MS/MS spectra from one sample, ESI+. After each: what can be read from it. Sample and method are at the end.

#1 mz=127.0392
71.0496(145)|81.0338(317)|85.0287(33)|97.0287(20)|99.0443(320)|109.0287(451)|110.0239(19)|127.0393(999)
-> Ion formula C6H7O3+; adduct and structure open. (p = 1.00). Observed at 3.2 min.
Fragment ions: 127.0393 C6H7O3+ (precursor) | 109.0287 C6H5O2+ loss of H2O | 99.0443 C5H7O2+ loss of CO | 97.0287 C5H5O2+ loss of CH2O | 85.0287 C4H5O2+ loss of C2H2O | 81.0338 C5H5O+ loss of CH2O2 | 71.0496 C4H7O+ loss of C2O2

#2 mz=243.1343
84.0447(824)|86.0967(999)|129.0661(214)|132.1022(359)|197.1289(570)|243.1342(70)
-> Ion formula C11H19N2O4+; adduct and structure open. (p = 1.00). Observed at 3.3 min.
Fragment ions: 243.1342 C11H19N2O4+ (precursor) | 197.1289 C10H17N2O2+ loss of CH2O2 | 132.1022 C6H14NO2+ | 129.0661 C5H9N2O2+ | 86.0967 C5H12N+ | 84.0447 C4H6NO+

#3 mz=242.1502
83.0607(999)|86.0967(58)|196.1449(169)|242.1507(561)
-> Ion formula C11H20N3O3+; adduct and structure open. (p = 0.99). Observed at 3.2 min.
Fragment ions: 242.1507 C11H20N3O3+ (precursor) | 196.1449 C10H18N3O+ loss of CH2O2 | 86.0967 C5H12N+ | 83.0607 C4H7N2+

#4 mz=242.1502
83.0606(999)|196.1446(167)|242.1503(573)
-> Ion formula C11H20N3O3+; adduct and structure open. (p = 0.99). Observed at 3.4 min.
Fragment ions: 242.1503 C11H20N3O3+ (precursor) | 196.1446 C10H18N3O+ loss of CH2O2 | 83.0606 C4H7N2+

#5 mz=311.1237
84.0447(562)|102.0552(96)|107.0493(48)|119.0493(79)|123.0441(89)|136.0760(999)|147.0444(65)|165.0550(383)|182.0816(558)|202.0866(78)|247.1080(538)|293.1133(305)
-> Neutral formula C14H18N2O6 ([M+H]+); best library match alpha-Glutamyl-Tyrosine, SMILES c1(O)ccc(CC(NC(=O)C(N)CCC(=O)O)C(=O)O)cc1. Regioisomers cannot be ruled out by MS2. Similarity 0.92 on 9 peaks. Observed at 3.3 min.
Fragment ions: 293.1133 C14H17N2O5+ loss of H2O | 247.1080 C13H15N2O3+ loss of CH2O2 + H2O | 202.0866 C12H12NO2+ | 182.0816 C9H12NO3+ | 165.0550 C9H9O3+ | 136.0760 C8H10NO+ tyrosine immonium | 102.0552 C4H8NO2+ | 84.0447 C4H6NO+

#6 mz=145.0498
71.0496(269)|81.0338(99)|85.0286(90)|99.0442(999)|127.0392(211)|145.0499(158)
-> Ion formula C6H9O4+; adduct and structure open. (p = 1.00). Observed at 3.3 min.
Fragment ions: 145.0499 C6H9O4+ (precursor) | 127.0392 C6H7O3+ loss of H2O | 99.0442 C5H7O2+ loss of CH2O2 | 85.0286 C4H5O2+ loss of C2H4O2 | 81.0338 C5H5O+ loss of CH2O2 + H2O | 71.0496 C4H7O+ loss of C2H2O3

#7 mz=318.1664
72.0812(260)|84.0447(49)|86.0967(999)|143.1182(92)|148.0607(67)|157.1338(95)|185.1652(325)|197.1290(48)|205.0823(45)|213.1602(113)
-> C13H24N3O6+; most likely C13H23N3O6 as [M+H]+. No structure assigned. (p = 0.97). Observed at 3.3 min.
Fragment ions: 213.1602 C11H21N2O2+ | 205.0823 C7H13N2O5+ | 197.1290 C10H17N2O2+ | 185.1652 C10H21N2O+ | 157.1338 C8H17N2O+ | 148.0607 C5H10NO4+ | 143.1182 C7H15N2O+ | 86.0967 C5H12N+ | 84.0447 C4H6NO+ | 72.0812 C4H10N+

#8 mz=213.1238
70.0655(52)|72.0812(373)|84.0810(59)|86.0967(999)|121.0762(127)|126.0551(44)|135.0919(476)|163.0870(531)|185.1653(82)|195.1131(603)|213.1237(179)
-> Ion formula C10H17N2O3+; adduct and structure open. (p = 0.97). Observed at 3.2 min.
Fragment ions: 213.1237 C10H17N2O3+ (precursor) | 195.1131 C10H15N2O2+ loss of H2O | 163.0870 C9H11N2O+ loss of CH6O2 | 135.0919 C8H11N2+ loss of C2H6O3 | 126.0551 C6H8NO2+ loss of C4H9NO | 121.0762 C7H9N2+ loss of C3H8O3 | 86.0967 C5H12N+ | 84.0810 C5H10N+ | 72.0812 C4H10N+ | 70.0655 C4H8N+

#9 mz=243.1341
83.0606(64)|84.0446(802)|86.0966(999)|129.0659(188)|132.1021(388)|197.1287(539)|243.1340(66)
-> Ion formula C11H19N2O4+; adduct and structure open. (p = 1.00). Observed at 3.4 min.
Fragment ions: 243.1340 C11H19N2O4+ (precursor) | 197.1287 C10H17N2O2+ loss of CH2O2 | 132.1021 C6H14NO2+ | 129.0659 C5H9N2O2+ | 86.0966 C5H12N+ | 84.0446 C4H6NO+ | 83.0606 C4H7N2+

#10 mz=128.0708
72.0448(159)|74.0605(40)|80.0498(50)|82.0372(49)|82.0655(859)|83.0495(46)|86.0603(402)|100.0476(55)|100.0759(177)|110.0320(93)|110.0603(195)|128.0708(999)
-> Ion formula C6H10NO2+; adduct and structure open. (p = 1.00). Observed at 3.2 min.
Fragment ions: 128.0708 C6H10NO2+ (precursor) | 110.0603 C6H8NO+ loss of H2O | 100.0759 C5H10NO+ loss of CO | 86.0603 C4H8NO+ loss of C2H2O | 83.0495 C5H7O+ loss of CH3NO | 82.0655 C5H8N+ loss of CH2O2 | 80.0498 C5H6N+ loss of CH4O2 | 74.0605 C3H8NO+ loss of C3H2O | 72.0448 C3H6NO+ loss of C3H4O

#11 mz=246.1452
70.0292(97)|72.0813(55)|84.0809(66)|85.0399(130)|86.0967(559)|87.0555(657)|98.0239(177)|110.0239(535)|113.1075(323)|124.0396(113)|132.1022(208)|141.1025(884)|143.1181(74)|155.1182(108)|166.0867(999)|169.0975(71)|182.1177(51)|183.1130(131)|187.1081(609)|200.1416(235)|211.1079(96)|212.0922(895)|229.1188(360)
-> C10H20N3O4+; most likely C10H19N3O4 as [M+H]+. No structure assigned. (p = 0.99). Observed at 3.2 min.
Possible structures for C10H19N3O4 [M+H]+ (probability): Asparaginyl-Isoleucine, CCC(C)C(NC(=O)C(N)CC(N)=O)C(=O)O 0.18 | Asn-Leu, CC(C)CC(NC(=O)C(N)CC(N)=O)C(=O)O 0.04 | none of these 0.78
Fragment ions: 229.1188 C10H17N2O4+ loss of NH3 | 211.1079 C10H15N2O3+ loss of H2O + NH3 | 187.1081 C8H15N2O3+ loss of C2H5NO | 183.1130 C9H15N2O2+ loss of CH5NO2 | 169.0975 C8H13N2O2+ loss of C2H7NO2 | 166.0867 C9H12NO2+ loss of CH8N2O2 | 155.1182 C8H15N2O+ loss of C2H5NO3 | 143.1181 C7H15N2O+ | 141.1025 C7H13N2O+ | 132.1022 C6H14NO2+ | 124.0396 C6H6NO2+ | 113.1075 C6H13N2+ | 110.0239 C5H4NO2+ | 98.0239 C4H4NO2+ | 87.0555 C3H7N2O+ | 86.0967 C5H12N+ | 85.0399 C3H5N2O+ | 84.0809 C5H10N+ | 72.0813 C4H10N+ | 70.0292 C3H4NO+

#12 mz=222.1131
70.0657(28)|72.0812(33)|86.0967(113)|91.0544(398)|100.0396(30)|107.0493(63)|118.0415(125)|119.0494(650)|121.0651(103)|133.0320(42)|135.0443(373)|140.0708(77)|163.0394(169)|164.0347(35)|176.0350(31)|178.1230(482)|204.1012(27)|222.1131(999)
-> Ion formula C12H16NO3+; adduct and structure open. (p = 1.00). Observed at 3.3 min.
Fragment ions: 222.1131 C12H16NO3+ (precursor) | 204.1012 C12H14NO2+ loss of H2O | 178.1230 C11H16NO+ loss of CO2 | 164.0347 C8H6NO3+ loss of C4H10 | 163.0394 C9H7O3+ loss of C3H9N | 140.0708 C7H10NO2+ loss of C5H6O | 135.0443 C8H7O2+ loss of C4H9NO | 121.0651 C8H9O+ | 119.0494 C8H7O+ | 118.0415 C8H6O+• | 107.0493 C7H7O+ | 100.0396 C4H6NO2+ | 91.0544 C7H7+ | 86.0967 C5H12N+ | 72.0812 C4H10N+ | 70.0657 C4H8N+

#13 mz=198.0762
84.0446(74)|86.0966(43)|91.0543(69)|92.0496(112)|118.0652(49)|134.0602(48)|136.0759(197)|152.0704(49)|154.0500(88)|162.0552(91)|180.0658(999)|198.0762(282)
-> C9H12NO4+; most likely C9H11NO4 as [M+H]+. No structure assigned. Likely class: Benzene and substituted derivatives. (p = 0.99). Observed at 3.4 min.
Possible structures for C9H11NO4 [M+H]+ (probability): O=C(O)c1ccc(O)c(NCCO)c1 (in silico) 0.16 | none of these 0.84
Fragment ions: 198.0762 C9H12NO4+ (precursor) | 180.0658 C9H10NO3+ loss of H2O | 162.0552 C9H8NO2+ loss of 2 H2O | 154.0500 C7H8NO3+ loss of C2H4O | 152.0704 C8H10NO2+ loss of CH2O2 | 136.0759 C8H10NO+ loss of CH2O3 | 134.0602 C8H8NO+ loss of CH2O2 + H2O | 118.0652 C8H8N+ loss of CH4O4 | 92.0496 C6H6N+ | 91.0543 C7H7+ | 84.0446 C4H6NO+

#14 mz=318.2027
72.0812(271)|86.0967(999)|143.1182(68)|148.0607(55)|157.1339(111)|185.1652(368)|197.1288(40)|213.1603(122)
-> C14H28N3O5+; most likely C14H27N3O5 as [M+H]+. No structure assigned. (p = 0.98). Observed at 3.3 min.
Possible structures for C14H27N3O5 [M+H]+ (probability): Val-Ile-Ser, CCC(C)C(NC(=O)C(N)C(C)C)C(=O)NC(CO)C(=O)O 0.13 | Val-Leu-Ser, CC(C)CC(NC(=O)C(N)C(C)C)C(=O)NC(CO)C(=O)O 0.06 | Ile-Val-Ser, CCC(C)C(N)C(=O)NC(C(=O)NC(CO)C(=O)O)C(C)C 0.06 | Leu-Val-Ser, CC(C)CC(N)C(=O)NC(C(=O)NC(CO)C(=O)O)C(C)C 0.03 | none of these 0.72
Fragment ions: 213.1603 C11H21N2O2+ | 197.1288 C10H17N2O2+ | 185.1652 C10H21N2O+ | 157.1339 C8H17N2O+ | 148.0607 C5H10NO4+ | 143.1182 C7H15N2O+ | 86.0967 C5H12N+ | 72.0812 C4H10N+

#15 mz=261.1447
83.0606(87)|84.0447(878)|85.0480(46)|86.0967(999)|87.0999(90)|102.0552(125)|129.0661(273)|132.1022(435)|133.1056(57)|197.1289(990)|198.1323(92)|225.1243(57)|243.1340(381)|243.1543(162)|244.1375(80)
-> C11H21N2O5+; most likely C11H20N2O5 as [M+H]+. No structure assigned. (p = 0.99). Observed at 3.3 min.
Possible structures for C11H20N2O5 [M+H]+ (probability): glutamylisoleucine, CCC(C)C(NC(=O)C(N)CCC(=O)O)C(=O)O 0.43 | Glu-Leu, CC(C)CC(NC(=O)C(N)CCC(=O)O)C(=O)O 0.03 | gamma-Glu-Ile, CCC(C)C(NC(=O)CCC(N)C(=O)O)C(=O)O 0.03 | none of these 0.51
Fragment ions: 243.1340 C11H19N2O4+ loss of H2O | 225.1243 C11H17N2O3+ loss of 2 H2O | 197.1289 C10H17N2O2+ loss of CH2O2 + H2O | 132.1022 C6H14NO2+ | 129.0661 C5H9N2O2+ | 102.0552 C4H8NO2+ | 86.0967 C5H12N+ | 84.0447 C4H6NO+ | 83.0606 C4H7N2+

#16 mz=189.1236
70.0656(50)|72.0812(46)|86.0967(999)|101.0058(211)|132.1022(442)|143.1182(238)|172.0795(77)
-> C8H17N2O3+; most likely C8H16N2O3 as [M+H]+. No structure assigned. Likely class: Carboxylic acids and derivatives. (p = 1.00). Observed at 3.3 min.
Possible structures for C8H16N2O3 [M+H]+ (probability): Gly-Leu, CC(C)CC(NC(=O)CN)C(=O)O 0.13 | Gly-Ile, CCC(C)C(NC(=O)CN)C(=O)O 0.06 | none of these 0.81
Fragment ions: 143.1182 C7H15N2O+ loss of CH2O2 | 132.1022 C6H14NO2+ loss of C2H3NO | 86.0967 C5H12N+ | 72.0812 C4H10N+ | 70.0656 C4H8N+

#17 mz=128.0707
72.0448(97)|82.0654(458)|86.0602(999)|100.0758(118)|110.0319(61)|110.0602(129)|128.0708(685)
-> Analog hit: 5-aminolevulinic acid | NCC(=O)CCC(=O)O | [M+H-H2O]+ | delta +14.0157 | +CH2. That gives C6H10NO2+. Treat the relationship as a lead only. Observed at 3.4 min.
Fragment ions: 128.0708 C6H10NO2+ (precursor) | 110.0602 C6H8NO+ loss of H2O | 100.0758 C5H10NO+ loss of CO | 86.0602 C4H8NO+ loss of C2H2O | 82.0654 C5H8N+ loss of CH2O2 | 72.0448 C3H6NO+ loss of C3H4O

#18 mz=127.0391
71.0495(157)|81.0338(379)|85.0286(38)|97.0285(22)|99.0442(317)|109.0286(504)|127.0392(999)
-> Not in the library, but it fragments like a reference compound (Cc1cc(O)c(C)o1) offset by +13.9793 = +O -H2. Formula C6H6O3, [M+H]+. Reads as CH2 oxidized to a carbonyl. The formula is firmer than the structure. Observed at 3.4 min.
Fragment ions: 127.0392 C6H7O3+ (precursor) | 109.0286 C6H5O2+ loss of H2O | 99.0442 C5H7O2+ loss of CO | 85.0286 C4H5O2+ loss of C2H2O | 81.0338 C5H5O+ loss of CH2O2 | 71.0495 C4H7O+ loss of C2O2

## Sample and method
Organism: Solanum lycopersicum
MS platform: Q Exactive
Material: Endocarp
Extract: methanol-water (1:1)
Method: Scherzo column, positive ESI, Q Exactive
Study: Tomato Endophyte Positive Mode
